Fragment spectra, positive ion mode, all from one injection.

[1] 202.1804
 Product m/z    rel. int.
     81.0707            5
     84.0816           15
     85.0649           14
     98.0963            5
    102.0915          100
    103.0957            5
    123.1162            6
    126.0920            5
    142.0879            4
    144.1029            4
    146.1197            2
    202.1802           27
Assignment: Putatively 4-Hydroxy-1-(2-hydroxyethyl)-2,2,6,6-tetramethylpiperidine (C11H23NO2, [M+H]+): CC1(C)CC(O)CC(C)(C)N1CCO. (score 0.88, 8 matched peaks). Retention 0.3 min.
Annotated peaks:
- 202.1802 = C11H24NO2+ (precursor)
- 123.1162 = C9H15+ loss of C2H9NO2
- 102.0915 = C5H12NO+ loss of C6H12O
- 85.0649 = C5H9O+ loss of C6H15NO
- 84.0816 = C5H10N+ tetrahydropyridinium (piperidine type)
- 81.0707 = C6H9+ loss of C5H15NO2

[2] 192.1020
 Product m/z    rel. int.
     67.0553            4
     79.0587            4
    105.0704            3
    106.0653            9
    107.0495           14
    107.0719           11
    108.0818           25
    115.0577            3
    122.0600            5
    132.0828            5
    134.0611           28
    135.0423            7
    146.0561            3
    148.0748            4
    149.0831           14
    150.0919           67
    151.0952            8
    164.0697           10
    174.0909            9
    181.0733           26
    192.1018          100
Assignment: The ion is C11H14NO2+. Class: Pyridines and derivatives. Retention 2.6 min.
Annotated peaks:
- 192.1018 = C11H14NO2+ (precursor)
- 174.0909 = C11H12NO+ loss of H2O
- 150.0919 = C9H12NO+ loss of C2H2O
- 149.0831 = C9H11NO+•
- 134.0611 = C8H8NO+ loss of C3H6O
- 122.0600 = C7H8NO+ loss of C4H6O
- 108.0818 = C7H10N+ loss of C4H4O2
- 107.0495 = C7H7O+ loss of C4H7NO
- 106.0653 = C7H8N+ loss of C4H6O2
- 105.0704 = C8H9+ loss of C3H5NO2
- 67.0553 = C5H7+ loss of C6H7NO2

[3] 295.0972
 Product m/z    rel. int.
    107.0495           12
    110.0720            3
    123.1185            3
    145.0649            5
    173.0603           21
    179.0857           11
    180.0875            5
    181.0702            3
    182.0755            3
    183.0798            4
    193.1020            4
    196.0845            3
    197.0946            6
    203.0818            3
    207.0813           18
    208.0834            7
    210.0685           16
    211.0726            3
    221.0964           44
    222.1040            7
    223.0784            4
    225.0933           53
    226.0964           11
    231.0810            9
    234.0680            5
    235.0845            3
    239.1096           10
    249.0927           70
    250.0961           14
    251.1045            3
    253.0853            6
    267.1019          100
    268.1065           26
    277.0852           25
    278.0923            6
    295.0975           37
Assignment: The ion is C18H15O4+. Retention 3.8 min.
Annotated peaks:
- 295.0975 = C18H15O4+ (precursor)
- 277.0852 = C18H13O3+ loss of H2O
- 267.1019 = C17H15O3+ loss of CO
- 253.0853 = C16H13O3+ loss of C2H2O
- 249.0927 = C17H13O2+ loss of CH2O2
- 231.0810 = C17H11O+ loss of CH2O2 + H2O
- 221.0964 = C16H13O+ loss of C2H2O3
- 210.0685 = C14H10O2+•
- 207.0813 = C15H11O+ loss of C3H4O3
- 179.0857 = C14H11+ loss of C4H4O4
- 173.0603 = C11H9O2+ loss of C7H6O2
- 145.0649 = C10H9O+ loss of C8H6O3
- 107.0495 = C7H7O+ loss of C11H8O3

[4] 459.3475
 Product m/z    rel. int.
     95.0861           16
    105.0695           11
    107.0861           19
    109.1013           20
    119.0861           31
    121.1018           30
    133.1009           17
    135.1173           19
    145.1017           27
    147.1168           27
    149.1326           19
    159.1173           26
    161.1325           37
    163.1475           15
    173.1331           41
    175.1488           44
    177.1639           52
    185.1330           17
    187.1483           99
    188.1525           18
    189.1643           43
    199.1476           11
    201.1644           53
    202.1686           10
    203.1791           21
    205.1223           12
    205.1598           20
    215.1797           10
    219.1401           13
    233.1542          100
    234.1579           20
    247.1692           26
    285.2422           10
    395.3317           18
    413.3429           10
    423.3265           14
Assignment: Likely formula C29H46O4 ([M+H]+, ion C29H47O4+). Retention 6.0 min.
Annotated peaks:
- 423.3265 = C29H43O2+ loss of 2 H2O
- 413.3429 = C28H45O2+ loss of CH2O2
- 395.3317 = C28H43O+ loss of CH2O2 + H2O
- 285.2422 = C17H33O3+ loss of C12H14O
- 247.1692 = C16H23O2+
- 233.1542 = C15H21O2+
- 215.1797 = C16H23+
- 205.1598 = C14H21O+
- 205.1223 = C13H17O2+
- 203.1791 = C15H23+
- 201.1644 = C15H21+
- 199.1476 = C15H19+
- 189.1643 = C14H21+
- 187.1483 = C14H19+
- 185.1330 = C14H17+
- 177.1639 = C13H21+
- 175.1488 = C13H19+
- 173.1331 = C13H17+
- 161.1325 = C12H17+
- 159.1173 = C12H15+
- 149.1326 = C11H17+
- 147.1168 = C11H15+
- 145.1017 = C11H13+
- 135.1173 = C10H15+
- 133.1009 = C10H13+
- 121.1018 = C9H13+
- 119.0861 = C9H11+
- 109.1013 = C8H13+
- 107.0861 = C8H11+
- 105.0695 = C8H9+
- 95.0861 = C7H11+

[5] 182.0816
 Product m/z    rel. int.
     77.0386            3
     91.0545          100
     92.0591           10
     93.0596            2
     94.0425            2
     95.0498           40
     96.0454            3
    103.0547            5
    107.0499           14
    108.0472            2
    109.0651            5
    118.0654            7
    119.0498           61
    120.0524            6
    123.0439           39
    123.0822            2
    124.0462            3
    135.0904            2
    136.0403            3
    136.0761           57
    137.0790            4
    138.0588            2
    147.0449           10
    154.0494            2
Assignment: Tyrosine, C9H11NO3, [M+H]+, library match (level 2). SMILES NC(Cc1ccc(O)cc1)C(=O)O. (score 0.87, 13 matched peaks). Retention 0.4 min.
Annotated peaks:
- 147.0449 = C9H7O2+ loss of H2O + NH3
- 136.0761 = C8H10NO+ tyrosine immonium
- 119.0498 = C8H7O+ loss of CH5NO2
- 118.0654 = C8H8N+ loss of CH2O2 + H2O
- 109.0651 = C7H9O+ (piece *Cc1ccc(O)cc1)
- 107.0499 = C7H7O+ hydroxybenzyl
- 103.0547 = C8H7+ loss of CH5NO3
- 95.0498 = C6H7O+ (piece *c1ccc(O)cc1)
- 91.0545 = C7H7+ benzyl/tropylium
- 77.0386 = C6H5+ phenyl

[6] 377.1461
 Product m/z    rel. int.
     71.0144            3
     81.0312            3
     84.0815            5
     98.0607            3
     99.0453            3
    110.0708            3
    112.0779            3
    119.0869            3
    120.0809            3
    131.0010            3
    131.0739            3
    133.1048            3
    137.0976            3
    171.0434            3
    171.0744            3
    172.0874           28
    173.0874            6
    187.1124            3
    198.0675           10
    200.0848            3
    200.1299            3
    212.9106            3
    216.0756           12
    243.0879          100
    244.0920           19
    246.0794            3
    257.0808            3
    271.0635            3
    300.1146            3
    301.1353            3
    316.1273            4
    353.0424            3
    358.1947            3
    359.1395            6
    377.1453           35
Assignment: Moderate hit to Riboflavin, Cc1cc2nc3c(=O)[nH]c(=O)nc-3n(CC(O)C(O)C(O)CO)c2cc1C; C17H20N4O6 as [M+H]+. The formula is firmer than the structure. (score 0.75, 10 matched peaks). Retention 2.9 min.
Annotated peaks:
- 377.1453 = C17H21N4O6+ (precursor)
- 216.0756 = C8H12N2O5+•
- 198.0675 = C11H8N3O+ loss of C6H13NO5
- 172.0874 = C10H10N3+
- 99.0453 = C5H7O2+

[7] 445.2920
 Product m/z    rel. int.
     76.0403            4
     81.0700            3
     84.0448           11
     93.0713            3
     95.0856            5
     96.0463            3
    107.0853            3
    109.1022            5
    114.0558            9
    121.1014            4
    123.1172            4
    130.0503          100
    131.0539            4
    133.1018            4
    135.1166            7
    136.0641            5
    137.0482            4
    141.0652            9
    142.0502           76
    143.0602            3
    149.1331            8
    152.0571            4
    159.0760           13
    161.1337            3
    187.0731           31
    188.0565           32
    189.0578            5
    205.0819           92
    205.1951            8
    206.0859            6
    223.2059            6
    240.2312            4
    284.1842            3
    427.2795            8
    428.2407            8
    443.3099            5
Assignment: Likely formula C22H40N2O7 ([M+H]+, ion C22H41N2O7+). Retention 4.8 min.
Annotated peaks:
- 427.2795 = C22H39N2O6+ loss of H2O
- 223.2059 = C15H27O+
- 205.1951 = C15H25+
- 205.0819 = C7H13N2O5+
- 188.0565 = C7H10NO5+
- 187.0731 = C7H11N2O4+
- 159.0760 = C6H11N2O3+
- 149.1331 = C11H17+
- 142.0502 = C6H8NO3+
- 141.0652 = C6H9N2O2+
- 135.1166 = C10H15+
- 133.1018 = C10H13+
- 130.0503 = C5H8NO3+
- 123.1172 = C9H15+
- 121.1014 = C9H13+
- 114.0558 = C5H8NO2+
- 109.1022 = C8H13+
- 95.0856 = C7H11+
- 84.0448 = C4H6NO+
- 76.0403 = C2H6NO2+

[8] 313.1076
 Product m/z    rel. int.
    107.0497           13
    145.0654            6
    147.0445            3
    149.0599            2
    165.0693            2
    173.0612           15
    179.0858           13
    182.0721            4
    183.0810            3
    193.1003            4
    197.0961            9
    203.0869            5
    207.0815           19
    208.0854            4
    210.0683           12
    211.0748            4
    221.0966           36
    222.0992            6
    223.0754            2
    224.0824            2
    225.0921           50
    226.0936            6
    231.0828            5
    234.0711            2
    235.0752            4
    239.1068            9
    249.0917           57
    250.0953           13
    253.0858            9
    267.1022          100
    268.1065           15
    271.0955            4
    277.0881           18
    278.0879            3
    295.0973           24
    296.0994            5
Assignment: Likely formula C18H16O5 ([M+H]+, ion C18H17O5+). Retention 3.8 min.
Annotated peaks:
- 295.0973 = C18H15O4+ loss of H2O
- 277.0881 = C18H13O3+ loss of 2 H2O
- 267.1022 = C17H15O3+ loss of CH2O2
- 253.0858 = C16H13O3+ loss of C2H4O2
- 249.0917 = C17H13O2+ loss of CH2O2 + H2O
- 239.1068 = C16H15O2+ loss of C2H2O3
- 235.0752 = C16H11O2+ loss of C2H6O3
- 225.0921 = C15H13O2+ loss of C3H4O3
- 221.0966 = C16H13O+ loss of C2H4O4
- 210.0683 = C14H10O2+•
- 207.0815 = C15H11O+ loss of C3H6O4
- 203.0869 = C16H11+ loss of C2H6O5
- 197.0961 = C14H13O+ loss of C4H4O4
- 179.0858 = C14H11+ loss of C4H6O5
- 173.0612 = C11H9O2+ loss of C7H8O3
- 145.0654 = C10H9O+ loss of C8H8O4
- 107.0497 = C7H7O+

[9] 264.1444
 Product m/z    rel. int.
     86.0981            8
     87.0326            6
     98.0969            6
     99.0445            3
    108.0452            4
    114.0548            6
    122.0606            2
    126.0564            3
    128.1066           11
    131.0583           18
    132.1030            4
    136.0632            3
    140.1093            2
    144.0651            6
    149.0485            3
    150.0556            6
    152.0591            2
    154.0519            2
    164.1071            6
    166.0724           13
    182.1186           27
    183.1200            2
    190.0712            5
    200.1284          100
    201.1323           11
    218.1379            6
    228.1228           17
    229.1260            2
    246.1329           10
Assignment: Likely formula C11H21NO6 ([M+H]+, ion C11H22NO6+). Class: Carboxylic acids and derivatives. Retention 0.4 min.
Candidates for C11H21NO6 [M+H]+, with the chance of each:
- CC(C)CC(NCC(=O)C(O)C(O)CO)C(=O)O, p=0.19
- CC(C)CC(NCC1(O)OCC(O)C1O)C(=O)O (in silico), p=0.16
- not listed, p=0.65
Annotated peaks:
- 246.1329 = C11H20NO5+ loss of H2O
- 228.1228 = C11H18NO4+ loss of 2 H2O
- 200.1284 = C10H18NO3+ loss of CH2O2 + H2O
- 190.0712 = C7H12NO5+ loss of C4H10O
- 182.1186 = C10H16NO2+ loss of CH6O4
- 166.0724 = C5H12NO5+ loss of C6H10O
- 164.1071 = C10H14NO+ loss of CH8O5
- 150.0556 = C8H8NO2+ loss of C3H14O4
- 144.0651 = C6H10NO3+ loss of C5H12O3
- 128.1066 = C7H14NO+ loss of C4H8O5
- 114.0548 = C5H8NO2+ loss of C6H14O4
- 108.0452 = C6H6NO+ loss of C5H16O5
- 98.0969 = C6H12N+ loss of C5H10O6

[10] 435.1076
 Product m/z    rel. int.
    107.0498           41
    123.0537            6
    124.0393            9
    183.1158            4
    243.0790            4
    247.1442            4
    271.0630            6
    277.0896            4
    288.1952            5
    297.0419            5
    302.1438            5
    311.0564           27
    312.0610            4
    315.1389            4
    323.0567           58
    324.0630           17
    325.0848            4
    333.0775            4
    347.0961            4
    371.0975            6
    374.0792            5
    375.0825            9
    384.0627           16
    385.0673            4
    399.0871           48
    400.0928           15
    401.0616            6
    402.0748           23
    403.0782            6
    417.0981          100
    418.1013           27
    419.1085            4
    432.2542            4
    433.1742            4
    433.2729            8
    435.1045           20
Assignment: Likely formula C24H18O8 ([M+H]+, ion C24H19O8+). Retention 4.1 min.
Annotated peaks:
- 435.1045 = C24H19O8+ (precursor)
- 417.0981 = C24H17O7+ loss of H2O
- 402.0748 = C23H14O7+•
- 399.0871 = C24H15O6+ loss of 2 H2O
- 384.0627 = C23H12O6+•
- 333.0775 = C20H13O5+ loss of C4H6O3
- 323.0567 = C18H11O6+ loss of C6H8O2
- 311.0564 = C17H11O6+ loss of C7H8O2
- 297.0419 = C16H9O6+ loss of C8H10O2
- 107.0498 = C7H7O+

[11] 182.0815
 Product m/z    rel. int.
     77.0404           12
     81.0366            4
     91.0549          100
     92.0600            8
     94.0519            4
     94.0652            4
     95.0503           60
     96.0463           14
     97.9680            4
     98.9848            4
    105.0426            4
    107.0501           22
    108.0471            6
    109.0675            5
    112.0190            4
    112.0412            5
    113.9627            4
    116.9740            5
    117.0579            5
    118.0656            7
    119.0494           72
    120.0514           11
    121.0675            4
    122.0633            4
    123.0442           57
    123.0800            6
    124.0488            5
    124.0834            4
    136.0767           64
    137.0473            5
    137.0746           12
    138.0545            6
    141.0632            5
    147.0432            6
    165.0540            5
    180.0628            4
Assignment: Level 3: C9H11NO3 | [M+H]+ | Tyrosine or isomer | NC(Cc1ccc(O)cc1)C(=O)O. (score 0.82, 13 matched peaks). Retention 0.3 min.
Annotated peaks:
- 136.0767 = C8H10NO+ loss of CH2O2
- 119.0494 = C8H7O+ loss of CH5NO2
- 107.0501 = C7H7O+ loss of C2H5NO2
- 95.0503 = C6H7O+ loss of C3H5NO2
- 94.0652 = C6H8N+ loss of C3H4O3
- 91.0549 = C7H7+ loss of C2H5NO3

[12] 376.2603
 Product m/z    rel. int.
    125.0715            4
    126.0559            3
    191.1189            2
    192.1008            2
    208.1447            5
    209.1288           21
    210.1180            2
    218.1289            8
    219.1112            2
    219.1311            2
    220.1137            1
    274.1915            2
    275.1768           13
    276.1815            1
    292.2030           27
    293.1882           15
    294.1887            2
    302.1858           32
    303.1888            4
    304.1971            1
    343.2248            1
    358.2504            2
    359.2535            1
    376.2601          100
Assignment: The ion is C21H34N3O3+. Class: Benzene and substituted derivatives. Retention 5.5 min.
Annotated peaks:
- 376.2601 = C21H34N3O3+ (precursor)
- 358.2504 = C21H32N3O2+ loss of H2O
- 302.1858 = C17H24N3O2+ loss of C4H10O
- 293.1882 = C16H25N2O3+ loss of C5H9N
- 292.2030 = C16H26N3O2+ loss of C5H8O
- 275.1768 = C16H23N2O2+ loss of C5H11NO
- 274.1915 = C16H24N3O+ loss of C5H10O2
- 218.1289 = C12H16N3O+ loss of C9H18O2
- 209.1288 = C11H17N2O2+ loss of C10H17NO
- 208.1447 = C11H18N3O+ loss of C10H16O2
- 191.1189 = C11H15N2O+ loss of C10H19NO2
- 126.0559 = C6H8NO2+
- 125.0715 = C6H9N2O+

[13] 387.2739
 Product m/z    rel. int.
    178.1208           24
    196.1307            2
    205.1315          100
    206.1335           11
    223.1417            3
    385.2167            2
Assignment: The ion is C20H36N4NaO2+. Retention 3.7 min.
Annotated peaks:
- 205.1315 = C10H18N2NaO+ loss of C10H18N2O
- 178.1208 = C9H17NNaO+

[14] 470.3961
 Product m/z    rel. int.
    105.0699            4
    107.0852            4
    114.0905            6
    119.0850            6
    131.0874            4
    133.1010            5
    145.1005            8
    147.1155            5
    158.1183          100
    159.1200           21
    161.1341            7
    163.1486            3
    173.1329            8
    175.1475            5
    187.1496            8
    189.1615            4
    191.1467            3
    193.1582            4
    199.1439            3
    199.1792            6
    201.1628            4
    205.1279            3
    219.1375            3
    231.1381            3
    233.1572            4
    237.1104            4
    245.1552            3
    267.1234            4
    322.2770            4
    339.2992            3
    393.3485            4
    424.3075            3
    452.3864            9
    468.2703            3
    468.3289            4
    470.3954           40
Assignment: No annotation. Retention 4.4 min.

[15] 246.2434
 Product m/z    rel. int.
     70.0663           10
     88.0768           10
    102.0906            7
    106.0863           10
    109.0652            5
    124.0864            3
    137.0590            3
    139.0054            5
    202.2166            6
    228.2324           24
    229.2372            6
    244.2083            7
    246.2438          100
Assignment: The ion is C14H32NO2+. Retention 4.6 min.
Annotated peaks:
- 246.2438 = C14H32NO2+ (precursor)
- 228.2324 = C14H30NO+ loss of H2O
- 202.2166 = C12H28NO+ loss of C2H4O

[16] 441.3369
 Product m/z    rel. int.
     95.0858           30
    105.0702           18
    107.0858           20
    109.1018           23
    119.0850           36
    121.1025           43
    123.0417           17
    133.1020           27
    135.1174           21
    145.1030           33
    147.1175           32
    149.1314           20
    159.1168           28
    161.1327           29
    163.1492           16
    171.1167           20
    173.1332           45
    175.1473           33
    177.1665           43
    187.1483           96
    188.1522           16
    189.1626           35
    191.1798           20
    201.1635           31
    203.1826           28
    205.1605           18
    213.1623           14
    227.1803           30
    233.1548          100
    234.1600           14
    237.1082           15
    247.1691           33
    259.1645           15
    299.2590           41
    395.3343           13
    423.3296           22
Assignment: The ion is C29H45O3+. Retention 6.0 min.
Annotated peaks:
- 423.3296 = C29H43O2+ loss of H2O
- 395.3343 = C28H43O+ loss of CH2O2
- 299.2590 = C18H35O3+ loss of C11H10
- 247.1691 = C16H23O2+ loss of C13H22O
- 233.1548 = C15H21O2+
- 227.1803 = C17H23+
- 205.1605 = C14H21O+
- 201.1635 = C15H21+
- 191.1798 = C14H23+
- 187.1483 = C14H19+
- 173.1332 = C13H17+
- 171.1167 = C13H15+
- 163.1492 = C12H19+
- 161.1327 = C12H17+
- 159.1168 = C12H15+
- 147.1175 = C11H15+
- 135.1174 = C10H15+
- 133.1020 = C10H13+
- 121.1025 = C9H13+
- 119.0850 = C9H11+
- 109.1018 = C8H13+
- 107.0858 = C8H11+
- 105.0702 = C8H9+
- 95.0858 = C7H11+

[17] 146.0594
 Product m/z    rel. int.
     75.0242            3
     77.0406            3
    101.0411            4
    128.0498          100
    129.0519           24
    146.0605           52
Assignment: The ion is C9H8NO+. Class: Isoquinolines and derivatives. Retention 3.0 min.
Annotated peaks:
- 146.0605 = C9H8NO+ (precursor)
- 128.0498 = C9H6N+ loss of H2O

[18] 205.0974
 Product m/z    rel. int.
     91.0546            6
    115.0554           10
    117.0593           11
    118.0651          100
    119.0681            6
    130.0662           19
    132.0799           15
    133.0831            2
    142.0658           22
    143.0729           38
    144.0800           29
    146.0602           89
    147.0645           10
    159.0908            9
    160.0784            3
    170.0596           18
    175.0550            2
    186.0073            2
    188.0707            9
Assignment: C11H12N2O2, seen as [M+H]+. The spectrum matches Tryptophan, NC(Cc1c[nH]c2ccccc12)C(=O)O (MSI level 2). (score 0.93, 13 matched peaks). Retention 1.1 min.
Annotated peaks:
- 188.0707 = C11H10NO2+ loss of NH3
- 170.0596 = C11H8NO+ loss of H2O + NH3
- 146.0602 = C9H8NO+ loss of C2H5NO
- 143.0729 = C10H9N+•
- 142.0658 = C10H8N+ loss of CH5NO2
- 130.0662 = C9H8N+ indolylmethyl (quinolinium)
- 118.0651 = C8H8N+ (piece *c1c[nH]c2ccccc12)
- 115.0554 = C9H7+ loss of C2H6N2O2
- 91.0546 = C7H7+ loss of C4H6N2O2

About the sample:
Organism or sample type: Rhinoceros unicornis
Mass spectrometer: maXis
Study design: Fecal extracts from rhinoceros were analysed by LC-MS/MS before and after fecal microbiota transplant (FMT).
Method: maXis C18 UHPLC positive
Material: feces
Extract: methanol
Title: SD Zoo - Rhino FMT - Maxis
Tags: Rhino, fecal
